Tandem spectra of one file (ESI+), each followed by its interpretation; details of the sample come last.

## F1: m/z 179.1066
179.1067   100 <precursor> | 137.0961   68 | 133.1012   27 <C10H13+> | 161.0961   26 <C11H13O+> | 43.0178   20 <C2H3O+> | 95.0855   15 <C7H11+> | 119.0855   14 <C9H11+> | 121.1012   12 | 105.0699   12 <C8H9+> | 109.1012   12 <C8H13+> | 155.9746   11 | 107.0854   10 <C8H11+> | 137.0597   10 <C8H9O2+> | 155.9974   10
Identity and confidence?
Composition C11H15O2+; not identified further. Estimated probability 1.00. Retention 3.0 min.

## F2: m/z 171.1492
171.1491   100 <precursor> | 89.0709   55 <C3H9N2O+> | 46.0651   34 <C2H8N+> | 72.0444   33 <C3H6NO+> | 111.0804   20 <C7H11O+> | 83.0855   20 <C6H11+> | 111.0440   16 | 125.0960   12 | 88.9525   10 | 93.0698   8 <C7H9+> | 55.0543   6 <C4H7+> | 69.0699   6 <C5H9+> | 153.0910   6 | 153.0545   6
What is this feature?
Likely formula C9H18N2O ([M+H]+, ion C9H19N2O+). Estimated probability 0.96. Retention 3.1 min.
Possible structures for C9H18N2O [M+H]+ (probability): 3-Cyclohexyl-1,1-dimethylurea, CN(C)C(=O)NC1CCCCC1 36%; something else 64%

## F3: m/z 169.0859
109.0647   100 <C7H9O+> | 123.0804   42 | 81.0699   33 <C6H9+> | 169.0859   28 <precursor> | 111.0440   23 <C6H7O2+> | 127.0753   12 <C7H11O2+> | 43.0178   12 <C2H3O+> | 151.0753   6 <C9H11O2+> | 141.0910   6 <C8H13O2+> | 99.0804   5 <C6H11O+> | 95.0855   5 <C7H11+> | 123.1168   4
Which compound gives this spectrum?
Composition C9H13O3+; not identified further. Estimated probability 1.00. Retention 3.1 min.

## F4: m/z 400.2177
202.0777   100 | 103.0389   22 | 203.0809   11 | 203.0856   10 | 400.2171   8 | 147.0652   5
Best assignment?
Unassigned. Retention 3.1 min.

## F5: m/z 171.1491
171.1492   100 <precursor> | 89.0709   63 <C3H9N2O+> | 72.0444   34 <C3H6NO+> | 46.0651   31 <C2H8N+> | 111.0804   21 <C7H11O+> | 83.0855   19 <C6H11+> | 111.0441   14 | 125.0961   12 | 55.0543   9 <C4H7+> | 125.0597   7 | 88.9526   7 | 153.0546   6 | 69.0698   6 <C5H9+> | 97.0647   6 <C6H9O+>
Annotation?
Likely formula C9H18N2O ([M+H]+, ion C9H19N2O+). Estimated probability 0.96. Retention 3.2 min.
Possible structures for C9H18N2O [M+H]+ (probability): 3-Cyclohexyl-1,1-dimethylurea, CN(C)C(=O)NC1CCCCC1 36%; something else 64%

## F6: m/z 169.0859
109.0647   100 <C7H9O+> | 123.0804   45 | 81.0699   33 <C6H9+> | 169.0859   29 <precursor> | 111.0440   21 <C6H7O2+> | 43.0178   11 <C2H3O+> | 127.0753   11 <C7H11O2+> | 151.0753   7 <C9H11O2+> | 141.0910   6 <C8H13O2+> | 99.0804   5 <C6H11O+> | 123.1168   4 | 95.0855   4 <C7H11+>
Annotation?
Composition C9H13O3+; not identified further. Estimated probability 1.00. Retention 3.2 min.

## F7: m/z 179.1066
179.1067   100 <precursor> | 137.0961   69 | 161.0960   29 <C11H13O+> | 133.1012   26 <C10H13+> | 95.0855   21 <C7H11+> | 119.0855   20 <C9H11+> | 43.0179   18 <C2H3O+> | 105.0698   16 <C8H9+> | 121.1012   14 | 109.0648   13 <C7H9O+> | 109.1011   11 <C8H13+> | 151.1117   10 <C10H15O+> | 137.0596   10 <C8H9O2+> | 81.0698   9 <C6H9+>
Best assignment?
Composition C11H15O2+; not identified further. Estimated probability 1.00. Retention 3.2 min.

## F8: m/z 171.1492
171.1491   100 <precursor> | 89.0709   64 <C3H9N2O+> | 46.0651   36 <C2H8N+> | 72.0444   36 <C3H6NO+> | 83.0855   23 <C6H11+> | 111.0804   22 <C7H11O+> | 111.0440   17 | 88.9525   13 | 125.0960   12 | 55.0542   8 <C4H7+> | 93.0698   7 <C7H9+> | 43.0179   7 <C2H3O+> | 153.0546   7 | 97.0648   7 <C6H9O+>
Which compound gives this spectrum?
Likely formula C9H18N2O ([M+H]+, ion C9H19N2O+). Estimated probability 0.95. Retention 3.3 min.
Possible structures for C9H18N2O [M+H]+ (probability): 3-Cyclohexyl-1,1-dimethylurea, CN(C)C(=O)NC1CCCCC1 36%; something else 64%

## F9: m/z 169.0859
109.0648   100 <C7H9O+> | 123.0804   42 | 81.0699   32 <C6H9+> | 169.0859   29 <precursor> | 111.0440   20 <C6H7O2+> | 127.0753   12 <C7H11O2+> | 43.0179   11 <C2H3O+> | 151.0754   7 <C9H11O2+> | 141.0910   5 <C8H13O2+> | 99.0804   5 <C6H11O+> | 95.0855   4 <C7H11+>
Annotation?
Composition C9H13O3+; not identified further. Estimated probability 1.00. Retention 3.3 min.

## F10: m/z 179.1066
179.1067   100 <precursor> | 137.0961   64 | 161.0961   32 <C11H13O+> | 133.1012   28 <C10H13+> | 119.0854   18 <C9H11+> | 43.0178   16 <C2H3O+> | 95.0855   16 <C7H11+> | 121.1012   14 | 105.0698   13 <C8H9+> | 151.1116   12 <C10H15O+> | 137.0597   10 <C8H9O2+> | 109.1011   10 <C8H13+> | 161.1324   9 | 155.9973   9
Which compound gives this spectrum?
Composition C11H15O2+; not identified further. Estimated probability 1.00. Retention 3.3 min.

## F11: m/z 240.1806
103.0753   100 <C5H11O2+ from *CCOCCOC> | 59.0492   75 <C3H7O+> | 147.1015   17 <C7H15O3+ from *CCOCCOCCOC> | 202.0777   13 | 223.1540   13 <C10H23O5+> | 89.0597   7 <C4H9O2+ from *COCCOC>
Annotation?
Best structure, with high confidence: Tetraglyme, COCCOCCOCCOCCOC (C10H22O5, [M+NH4]+). Estimated probability 0.98. Retention 3.4 min.
Possible structures for C10H22O5 [M+NH4]+ (probability): Tetraglyme, COCCOCCOCCOCCOC 98%; something else 2%

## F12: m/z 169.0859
109.0647   100 <C7H9O+> | 123.0804   43 | 81.0699   34 <C6H9+> | 169.0859   28 <precursor> | 111.0440   23 <C6H7O2+> | 43.0178   12 <C2H3O+> | 127.0753   12 <C7H11O2+> | 141.0910   6 <C8H13O2+> | 151.0753   6 <C9H11O2+> | 95.0855   5 <C7H11+> | 99.0804   4 <C6H11O+>
Which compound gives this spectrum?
Composition C9H13O3+; not identified further. Estimated probability 1.00. Retention 3.4 min.

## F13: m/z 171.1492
171.1492   100 <precursor> | 89.0709   60 <C3H9N2O+> | 46.0651   35 <C2H8N+> | 72.0444   33 <C3H6NO+> | 111.0804   26 <C7H11O+> | 83.0855   18 <C6H11+> | 111.0440   14 | 125.0961   12 | 88.9526   11 | 55.0543   9 <C4H7+> | 93.0699   7 <C7H9+> | 153.0910   7 | 107.0855   7 <C8H11+> | 69.0699   6 <C5H9+>
Which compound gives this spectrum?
Likely formula C9H18N2O ([M+H]+, ion C9H19N2O+). Estimated probability 0.95. Retention 3.4 min.
Possible structures for C9H18N2O [M+H]+ (probability): 3-Cyclohexyl-1,1-dimethylurea, CN(C)C(=O)NC1CCCCC1 36%; something else 64%

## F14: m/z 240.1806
103.0753   100 <C5H11O2+ from *CCOCCOC> | 59.0492   68 <C3H7O+> | 147.1016   16 <C7H15O3+ from *CCOCCOCCOC> | 223.1540   12 <C10H23O5+> | 202.0777   10 | 89.0597   5 <C4H9O2+ from *COCCOC>
Best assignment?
Best structure, with high confidence: Tetraglyme, COCCOCCOCCOCCOC (C10H22O5, [M+NH4]+). Estimated probability 0.98. Retention 3.5 min.
Possible structures for C10H22O5 [M+NH4]+ (probability): Tetraglyme, COCCOCCOCCOCCOC 98%; something else 2%

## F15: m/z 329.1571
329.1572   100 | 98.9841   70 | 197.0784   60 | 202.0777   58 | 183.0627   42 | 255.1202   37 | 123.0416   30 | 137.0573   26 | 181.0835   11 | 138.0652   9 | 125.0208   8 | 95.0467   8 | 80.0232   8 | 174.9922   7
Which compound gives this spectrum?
Unknown. Retention 3.5 min.

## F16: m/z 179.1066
179.1067   100 <precursor> | 137.0961   69 | 161.0961   28 <C11H13O+> | 133.1011   26 <C10H13+> | 43.0178   19 <C2H3O+> | 95.0854   18 <C7H11+> | 119.0855   18 <C9H11+> | 121.1011   13 | 109.0648   13 <C7H9O+> | 105.0698   11 <C8H9+> | 109.1011   11 <C8H13+> | 137.0597   11 <C8H9O2+> | 151.1117   10 <C10H15O+> | 121.0647   10 <C8H9O+>
Best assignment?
Composition C11H15O2+; not identified further. Likely class: Organooxygen compounds. Estimated probability 1.00. Retention 3.5 min.

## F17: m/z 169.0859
109.0647   100 <C7H9O+> | 123.0804   41 | 81.0699   32 <C6H9+> | 169.0859   28 <precursor> | 111.0440   23 <C6H7O2+> | 127.0753   12 <C7H11O2+> | 43.0178   10 <C2H3O+> | 151.0753   6 <C9H11O2+> | 141.0910   6 <C8H13O2+> | 99.0804   5 <C6H11O+>
Identity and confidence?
Composition C9H13O3+; not identified further. Estimated probability 1.00. Retention 3.5 min.

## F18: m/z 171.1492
171.1492   100 <precursor> | 89.0709   53 <C3H9N2O+> | 72.0444   30 <C3H6NO+> | 111.0804   26 <C7H11O+> | 46.0651   26 <C2H8N+> | 83.0855   20 <C6H11+> | 125.0961   16 | 111.0440   13 | 88.9526   9 | 153.0910   8 | 55.0542   7 <C4H7+> | 43.0178   7 <C2H3O+> | 97.0647   6 <C6H9O+> | 107.0855   6 <C8H11+>
Annotation?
Likely formula C9H18N2O ([M+H]+, ion C9H19N2O+). Estimated probability 0.98. Retention 3.6 min.
Possible structures for C9H18N2O [M+H]+ (probability): 3-Cyclohexyl-1,1-dimethylurea, CN(C)C(=O)NC1CCCCC1 23%; something else 77%

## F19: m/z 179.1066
179.1066   100 <precursor> | 137.0961   71 | 161.0961   27 <C11H13O+> | 133.1012   25 <C10H13+> | 43.0178   21 <C2H3O+> | 119.0854   16 <C9H11+> | 95.0855   15 <C7H11+> | 109.1011   11 <C8H13+> | 151.1118   10 <C10H15O+> | 121.1011   10 | 137.0597   9 <C8H9O2+> | 121.0648   9 <C8H9O+> | 105.0699   9 <C8H9+> | 151.0753   9 <C9H11O2+>
What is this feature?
Composition C11H15O2+; not identified further. Likely class: Organooxygen compounds. Estimated probability 1.00. Retention 3.7 min.

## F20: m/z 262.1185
262.1186   100 <precursor> | 217.0971   28 <C12H13N2O2+> | 220.0716   18 <C10H10N3O3+> | 234.1237   15 <C12H16N3O2+> | 202.0777   11 | 202.0611   7 <C10H8N3O2+> | 86.0964   6 <C5H12N+> | 149.0345   5 <C7H5N2O2+> | 69.0699   3 <C5H9+> | 216.1131   3 <C12H14N3O+> | 173.1072   2 <C11H13N2+> | 199.0865   2 <C12H11N2O+>
What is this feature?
[M+H]+, C13H15N3O3, CC(C)C1(C)N=C(c2ncccc2C(=O)O)NC1=O, Imazapyr [level 2]. Retention 3.7 min.

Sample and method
Acquired on: Orbitrap Exploris 120
Study design: Interlaboratory LC-MS comparison of marine dissolved organic matter and algal extracts. Samples include an algal extract, a marine DOM sample, and mixtures of the two at different ratios, measured in triplicate with blanks and QC.
Run details: method: positive mode, MS2, Orbitrap Exploris 120; run type: blank
Data set: DOM Interlab LCMS Study - Lab 19
